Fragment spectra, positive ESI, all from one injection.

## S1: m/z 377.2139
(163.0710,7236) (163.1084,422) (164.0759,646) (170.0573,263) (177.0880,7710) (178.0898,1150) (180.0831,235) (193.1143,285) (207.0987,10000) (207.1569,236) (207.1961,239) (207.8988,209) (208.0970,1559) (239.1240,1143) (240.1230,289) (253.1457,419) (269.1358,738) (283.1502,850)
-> C14H28N6O6, [M+H]+: COCN(CO)c1nc(N(COC)COC)nc(N(COC)COC)n1 or an isomer (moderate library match). It comes off at 144 s.
Peak formulas, by exact mass: m/z 163.0710 C5H11N2O4+; m/z 239.1240 C8H19N2O6+; m/z 283.1502 C11H19N6O3+ (C3H10O3 lost)

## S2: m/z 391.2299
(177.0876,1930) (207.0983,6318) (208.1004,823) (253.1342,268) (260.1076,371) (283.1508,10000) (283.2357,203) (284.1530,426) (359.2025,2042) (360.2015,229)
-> Best structure, with high confidence: Hexa(methoxymethyl)melamine, COCN(COC)c1nc(N(COC)COC)nc(N(COC)COC)n1 (C15H30N6O6, [M+H]+). Class: Organonitrogen compounds. It comes off at 161 s.
Peak formulas, by exact mass: m/z 283.1508 C13H21N3O4+•; m/z 359.2025 C14H27N6O5+ (CH4O lost)
Chance of each structure for C15H30N6O6 [M+H]+: Hexa(methoxymethyl)melamine, COCN(COC)c1nc(N(COC)COC)nc(N(COC)COC)n1 0.95; something else 0.05

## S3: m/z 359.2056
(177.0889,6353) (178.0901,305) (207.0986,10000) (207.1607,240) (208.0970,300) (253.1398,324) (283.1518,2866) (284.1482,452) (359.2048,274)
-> Composition C14H27N6O5+; not identified further. Class: Organonitrogen compounds. It comes off at 167 s.
Peak formulas, by exact mass: m/z 177.0889 C7H9N6+; m/z 207.0986 C7H15N2O5+; m/z 283.1518 C11H19N6O3+ (C3H8O2 lost); m/z 359.2048 precursor
Chance of each structure for C14H28N6O6 [M+H-H2O]+: COCN(CO)c1nc(N(COC)COC)nc(N(COC)COC)n1 0.30; something else 0.70

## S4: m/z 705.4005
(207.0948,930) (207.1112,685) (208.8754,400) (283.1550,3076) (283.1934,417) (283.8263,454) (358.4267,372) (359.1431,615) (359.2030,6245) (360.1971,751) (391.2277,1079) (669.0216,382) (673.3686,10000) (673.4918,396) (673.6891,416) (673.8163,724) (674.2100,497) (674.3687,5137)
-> Best formula C44H50F2N4O2 as [M+H]+; not identified further. It comes off at 221 s.
Peak formulas, by exact mass: m/z 207.0948 C8H13F2N2O2+; m/z 207.1112 C11H15N2O2+; m/z 359.2030 C20H25F2N4+; m/z 360.1971 C24H26NO2+; m/z 673.3686 C43H47F2N4O+ (CH4O lost)

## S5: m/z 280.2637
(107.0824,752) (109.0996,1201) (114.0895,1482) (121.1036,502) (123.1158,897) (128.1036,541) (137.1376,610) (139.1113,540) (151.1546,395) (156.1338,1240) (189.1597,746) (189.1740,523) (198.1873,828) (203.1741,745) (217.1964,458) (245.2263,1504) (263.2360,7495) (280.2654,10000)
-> Composition C18H34NO+; not identified further. Class: Fatty Acyls. It comes off at 295 s.
Peak formulas, by exact mass: m/z 123.1158 C9H15+; m/z 139.1113 C9H15O+; m/z 245.2263 C18H29+ (H2O + NH3 lost); m/z 263.2360 C18H31O+ (NH3 lost); m/z 280.2654 precursor

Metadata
Species: Salinispora pacifica
MS platform: 6520 Quadrupole Time-of-Flight LC/MS
This injection: medium: A1 medium; time: day 12; extract: ethyl acetate; strain: CNT_855; setting: isolation site: Hawaii
Data set: Salinispora chemotyping project
